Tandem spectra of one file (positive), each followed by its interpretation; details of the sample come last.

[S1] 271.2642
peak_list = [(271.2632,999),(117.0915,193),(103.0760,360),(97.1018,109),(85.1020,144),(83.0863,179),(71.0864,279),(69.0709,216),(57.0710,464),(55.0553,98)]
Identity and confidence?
Ion C17H35O2+, likely [M+H]+ of C17H34O2; structure open. Likely class: Fatty Acyls. (p = 0.99). tR 681 s.
Ranked candidates for C17H34O2 [M+H]+: Methyl hexadecanoate, CCCCCCCCCCCCCCCC(=O)OC (0.38); something else (0.62)
Assigned peaks: m/z 55.0553 C4H7+; m/z 57.0710 C4H9+; m/z 69.0709 C5H9+; m/z 71.0864 C5H11+; m/z 83.0863 C6H11+; m/z 85.1020 C6H13+; m/z 97.1018 C7H13+; m/z 103.0760 C5H11O2+; m/z 117.0915 C6H13O2+; m/z 271.2632 C17H35O2+ (precursor)

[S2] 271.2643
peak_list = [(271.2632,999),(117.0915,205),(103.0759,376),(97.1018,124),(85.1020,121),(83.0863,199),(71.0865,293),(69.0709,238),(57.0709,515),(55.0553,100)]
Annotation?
Ion C17H35O2+, likely [M+H]+ of C17H34O2; structure open. Likely class: Fatty Acyls. (p = 0.99). tR 682 s.
Ranked candidates for C17H34O2 [M+H]+: Methyl hexadecanoate, CCCCCCCCCCCCCCCC(=O)OC (0.38); something else (0.62)
Assigned peaks: m/z 55.0553 C4H7+; m/z 57.0709 C4H9+; m/z 69.0709 C5H9+; m/z 71.0865 C5H11+; m/z 83.0863 C6H11+; m/z 85.1020 C6H13+; m/z 97.1018 C7H13+; m/z 103.0759 C5H11O2+; m/z 117.0915 C6H13O2+; m/z 271.2632 C17H35O2+ (precursor)

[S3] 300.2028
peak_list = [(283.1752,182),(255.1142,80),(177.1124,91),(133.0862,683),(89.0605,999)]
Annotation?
C12H26O7, seen as [M+NH4]+; assigned to Hexaethylene glycol, OCCOCCOCCOCCOCCOCCO. Likely class: Organooxygen compounds. (p = 0.93). tR 682 s.
Ranked candidates for C12H26O7 [M+NH4]+: Hexaethylene glycol, OCCOCCOCCOCCOCCOCCO (0.93); something else (0.07)
Assigned peaks: m/z 89.0605 C4H9O2+; m/z 133.0862 C6H13O3+

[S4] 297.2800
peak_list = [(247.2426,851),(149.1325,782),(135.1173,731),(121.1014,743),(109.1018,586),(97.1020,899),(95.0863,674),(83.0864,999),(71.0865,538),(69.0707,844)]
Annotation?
Composition C19H37O2+; not identified further. Likely class: Fatty Acyls. (p = 1.00). tR 684 s.
Assigned peaks: m/z 69.0707 C5H9+; m/z 71.0865 C5H11+; m/z 83.0864 C6H11+; m/z 95.0863 C7H11+; m/z 97.1020 C7H13+; m/z 109.1018 C8H13+; m/z 121.1014 C9H13+; m/z 135.1173 C10H15+; m/z 149.1325 C11H17+; m/z 247.2426 C18H31+

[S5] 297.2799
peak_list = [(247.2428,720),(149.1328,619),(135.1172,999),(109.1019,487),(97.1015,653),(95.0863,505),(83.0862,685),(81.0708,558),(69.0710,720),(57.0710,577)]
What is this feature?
Composition C19H37O2+; not identified further. Likely class: Fatty Acyls. (p = 1.00). tR 678 s.
Assigned peaks: m/z 57.0710 C4H9+; m/z 69.0710 C5H9+; m/z 81.0708 C6H9+; m/z 83.0862 C6H11+; m/z 95.0863 C7H11+; m/z 97.1015 C7H13+; m/z 109.1019 C8H13+; m/z 135.1172 C10H15+; m/z 149.1328 C11H17+; m/z 247.2428 C18H31+

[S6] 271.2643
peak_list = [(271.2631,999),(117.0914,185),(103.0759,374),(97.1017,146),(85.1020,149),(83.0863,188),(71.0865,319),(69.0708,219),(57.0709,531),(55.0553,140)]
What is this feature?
Ion C17H35O2+, likely [M+H]+ of C17H34O2; structure open. Likely class: Fatty Acyls. (p = 0.99). tR 684 s.
Ranked candidates for C17H34O2 [M+H]+: Methyl hexadecanoate, CCCCCCCCCCCCCCCC(=O)OC (0.38); something else (0.62)
Assigned peaks: m/z 55.0553 C4H7+; m/z 57.0709 C4H9+; m/z 69.0708 C5H9+; m/z 71.0865 C5H11+; m/z 83.0863 C6H11+; m/z 85.1020 C6H13+; m/z 97.1017 C7H13+; m/z 103.0759 C5H11O2+; m/z 117.0914 C6H13O2+; m/z 271.2631 C17H35O2+ (precursor)

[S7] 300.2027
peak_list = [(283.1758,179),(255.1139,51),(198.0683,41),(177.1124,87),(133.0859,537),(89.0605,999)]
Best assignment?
C12H26O7, seen as [M+NH4]+; assigned to Hexaethylene glycol, OCCOCCOCCOCCOCCOCCO. Likely class: Organooxygen compounds. (p = 0.93). tR 680 s.
Ranked candidates for C12H26O7 [M+NH4]+: Hexaethylene glycol, OCCOCCOCCOCCOCCOCCO (0.93); something else (0.07)
Assigned peaks: m/z 89.0605 C4H9O2+; m/z 133.0859 C6H13O3+

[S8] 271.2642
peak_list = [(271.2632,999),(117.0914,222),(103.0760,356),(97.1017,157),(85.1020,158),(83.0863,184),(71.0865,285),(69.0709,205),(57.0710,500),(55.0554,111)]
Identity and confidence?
Ion C17H35O2+, likely [M+H]+ of C17H34O2; structure open. Likely class: Fatty Acyls. (p = 0.99). tR 686 s.
Ranked candidates for C17H34O2 [M+H]+: Methyl hexadecanoate, CCCCCCCCCCCCCCCC(=O)OC (0.38); something else (0.62)
Assigned peaks: m/z 55.0554 C4H7+; m/z 57.0710 C4H9+; m/z 69.0709 C5H9+; m/z 71.0865 C5H11+; m/z 83.0863 C6H11+; m/z 85.1020 C6H13+; m/z 97.1017 C7H13+; m/z 103.0760 C5H11O2+; m/z 117.0914 C6H13O2+; m/z 271.2632 C17H35O2+ (precursor)

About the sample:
Source: Streptomyces coelicolor
MS platform: Diones UltiMate 3000
Preparation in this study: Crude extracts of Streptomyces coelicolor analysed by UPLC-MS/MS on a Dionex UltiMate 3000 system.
Dataset: Streptomyces data August 2019
